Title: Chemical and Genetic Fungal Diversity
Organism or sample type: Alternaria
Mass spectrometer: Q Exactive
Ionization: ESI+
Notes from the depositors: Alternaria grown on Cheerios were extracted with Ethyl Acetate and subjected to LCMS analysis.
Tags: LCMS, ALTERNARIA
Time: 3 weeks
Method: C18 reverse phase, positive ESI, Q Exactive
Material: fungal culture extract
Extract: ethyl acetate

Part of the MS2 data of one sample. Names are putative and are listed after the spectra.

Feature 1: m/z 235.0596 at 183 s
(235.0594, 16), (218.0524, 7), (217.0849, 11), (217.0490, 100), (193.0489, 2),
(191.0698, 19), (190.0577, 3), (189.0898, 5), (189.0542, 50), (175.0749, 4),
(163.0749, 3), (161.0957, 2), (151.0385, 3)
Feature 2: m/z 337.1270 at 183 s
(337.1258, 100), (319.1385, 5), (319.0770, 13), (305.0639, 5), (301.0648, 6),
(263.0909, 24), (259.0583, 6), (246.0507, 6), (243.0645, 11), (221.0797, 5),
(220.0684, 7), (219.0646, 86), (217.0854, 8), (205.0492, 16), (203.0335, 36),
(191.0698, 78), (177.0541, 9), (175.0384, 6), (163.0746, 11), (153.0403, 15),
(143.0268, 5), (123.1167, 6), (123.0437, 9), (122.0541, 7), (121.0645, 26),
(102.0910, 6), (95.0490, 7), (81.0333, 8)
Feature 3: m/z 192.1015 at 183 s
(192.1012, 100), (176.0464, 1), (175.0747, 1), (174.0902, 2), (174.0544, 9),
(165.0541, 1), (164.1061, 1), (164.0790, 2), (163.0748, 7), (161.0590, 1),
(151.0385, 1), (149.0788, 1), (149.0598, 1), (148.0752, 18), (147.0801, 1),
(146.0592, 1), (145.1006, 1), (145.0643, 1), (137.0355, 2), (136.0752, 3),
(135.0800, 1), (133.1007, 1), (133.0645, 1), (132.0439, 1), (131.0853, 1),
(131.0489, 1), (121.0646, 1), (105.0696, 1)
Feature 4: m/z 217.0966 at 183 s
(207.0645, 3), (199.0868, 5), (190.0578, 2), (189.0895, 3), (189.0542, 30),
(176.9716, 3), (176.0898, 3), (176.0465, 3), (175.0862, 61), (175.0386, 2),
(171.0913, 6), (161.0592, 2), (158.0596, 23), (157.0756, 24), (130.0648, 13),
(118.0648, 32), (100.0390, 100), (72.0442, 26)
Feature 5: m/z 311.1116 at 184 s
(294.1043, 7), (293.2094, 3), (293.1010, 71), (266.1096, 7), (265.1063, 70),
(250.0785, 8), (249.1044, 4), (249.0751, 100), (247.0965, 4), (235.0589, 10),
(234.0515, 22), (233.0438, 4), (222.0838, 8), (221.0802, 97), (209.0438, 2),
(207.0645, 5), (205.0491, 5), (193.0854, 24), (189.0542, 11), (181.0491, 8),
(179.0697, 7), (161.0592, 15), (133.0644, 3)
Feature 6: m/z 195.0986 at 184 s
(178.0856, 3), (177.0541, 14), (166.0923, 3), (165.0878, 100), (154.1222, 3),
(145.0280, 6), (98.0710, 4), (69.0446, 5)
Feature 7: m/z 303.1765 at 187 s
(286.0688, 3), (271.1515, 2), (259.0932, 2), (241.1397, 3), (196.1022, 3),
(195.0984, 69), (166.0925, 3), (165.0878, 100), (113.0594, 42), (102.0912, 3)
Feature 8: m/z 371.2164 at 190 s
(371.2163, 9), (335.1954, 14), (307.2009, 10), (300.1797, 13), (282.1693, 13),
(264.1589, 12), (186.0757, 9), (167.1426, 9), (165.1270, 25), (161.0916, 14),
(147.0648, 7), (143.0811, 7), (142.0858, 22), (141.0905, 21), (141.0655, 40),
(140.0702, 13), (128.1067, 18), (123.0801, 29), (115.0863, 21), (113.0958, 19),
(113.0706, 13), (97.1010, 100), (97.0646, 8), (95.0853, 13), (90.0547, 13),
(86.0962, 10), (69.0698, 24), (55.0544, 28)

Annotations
1 (235.0596): Likely formula C12H10O5 ([M+H]+, ion C12H11O5+).
Chance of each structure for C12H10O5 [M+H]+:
- Cc1cc(=O)c2c(CC(=O)O)cc(O)cc2o1 (12%)
- Anhydrobrazilic Acid, COc1ccc2c(=O)c(CC(=O)O)coc2c1 (8%)
- 6-acetyl-5,7-dihydroxy-2-methylchromen-4-one, CC(=O)c1c(O)cc2oc(C)cc(=O)c2c1O (4%)
- none of these (76%)
Assigned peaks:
- 235.0594 = C12H11O5+ (precursor)
- 217.0490 = C12H9O4+
- 191.0698 = C11H11O3+
- 189.0542 = C11H9O3+
2 (337.1270): The ion is C17H21O7+.
Assigned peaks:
- 337.1258 = C17H21O7+ (precursor)
- 263.0909 = C14H15O5+
- 243.0645 = C14H11O4+
- 221.0797 = C12H13O4+
- 219.0646 = C12H11O4+
- 217.0854 = C13H13O3+
- 205.0492 = C11H9O4+
- 203.0335 = C11H7O4+
- 191.0698 = C11H11O3+
- 177.0541 = C10H9O3+
- 175.0384 = C10H7O3+
- 163.0746 = C10H11O2+
- 123.1167 = C9H15+
- 123.0437 = C7H7O2+
- 121.0645 = C8H9O+
- 95.0490 = C6H7O+
- 81.0333 = C5H5O+
3 (192.1015): The ion is C11H14NO2+.
Assigned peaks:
- 192.1012 = C11H14NO2+ (precursor)
- 175.0747 = C11H11O2+
- 174.0902 = C11H12NO+
- 164.1061 = C10H14NO+
- 163.0748 = C10H11O2+
- 161.0590 = C10H9O2+
- 149.0598 = C9H9O2+
- 148.0752 = C9H10NO+
- 147.0801 = C10H11O+
- 146.0592 = C9H8NO+
- 145.0643 = C10H9O+
- 136.0752 = C8H10NO+
- 135.0800 = C9H11O+
- 133.1007 = C10H13+
- 133.0645 = C9H9O+
- 132.0439 = C8H6NO+
- 131.0853 = C10H11+
- 131.0489 = C9H7O+
- 121.0646 = C8H9O+
- 105.0696 = C8H9+
4 (217.0966): The ion is C12H13N2O2+.
Assigned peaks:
- 199.0868 = C12H11N2O+
- 175.0862 = C10H11N2O+
- 171.0913 = C11H11N2+
- 158.0596 = C10H8NO+
- 157.0756 = C10H9N2+
- 130.0648 = C9H8N+
- 118.0648 = C8H8N+
- 100.0390 = C4H6NO2+
- 72.0442 = C3H6NO+
5 (311.1116): Likely formula C15H18O7 ([M+H]+, ion C15H19O7+).
Assigned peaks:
- 293.1010 = C15H17O6+
- 265.1063 = C14H17O5+
- 249.0751 = C13H13O5+
- 247.0965 = C14H15O4+
- 235.0589 = C12H11O5+
- 234.0515 = C12H10O5+•
- 233.0438 = C12H9O5+
- 221.0802 = C12H13O4+
- 207.0645 = C11H11O4+
- 205.0491 = C11H9O4+
- 193.0854 = C11H13O3+
- 189.0542 = C11H9O3+
- 181.0491 = C9H9O4+
- 179.0697 = C10H11O3+
- 161.0592 = C10H9O2+
6 (195.0986): The ion is C7H11N6O+. Possibly formed in the source.
Assigned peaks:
- 165.0878 = C6H9N6+
- 69.0446 = C3H5N2+
7 (303.1765): The ion is C11H23N6O4+.
Assigned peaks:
- 165.0878 = C6H9N6+
- 113.0594 = C6H9O2+
8 (371.2164): The ion is C18H31N2O6+. This ion alone may not settle the call.
Assigned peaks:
- 371.2163 = C18H31N2O6+ (precursor)
- 335.1954 = C18H27N2O4+
- 307.2009 = C17H27N2O3+
- 300.1797 = C15H26NO5+
- 282.1693 = C15H24NO4+
- 264.1589 = C15H22NO3+
- 186.0757 = C8H12NO4+
- 167.1426 = C11H19O+
- 165.1270 = C11H17O+
- 161.0916 = C6H13N2O3+
- 147.0648 = C6H11O4+
- 143.0811 = C6H11N2O2+
- 142.0858 = C7H12NO2+
- 141.0905 = C8H13O2+
- 141.0655 = C6H9N2O2+
- 140.0702 = C7H10NO2+
- 128.1067 = C7H14NO+
- 123.0801 = C8H11O+
- 115.0863 = C5H11N2O+
- 113.0958 = C7H13O+
- 113.0706 = C5H9N2O+
- 97.1010 = C7H13+
- 97.0646 = C6H9O+
- 95.0853 = C7H11+
- 90.0547 = C3H8NO2+
- 86.0962 = C5H12N+
- 69.0698 = C5H9+
- 55.0544 = C4H7+
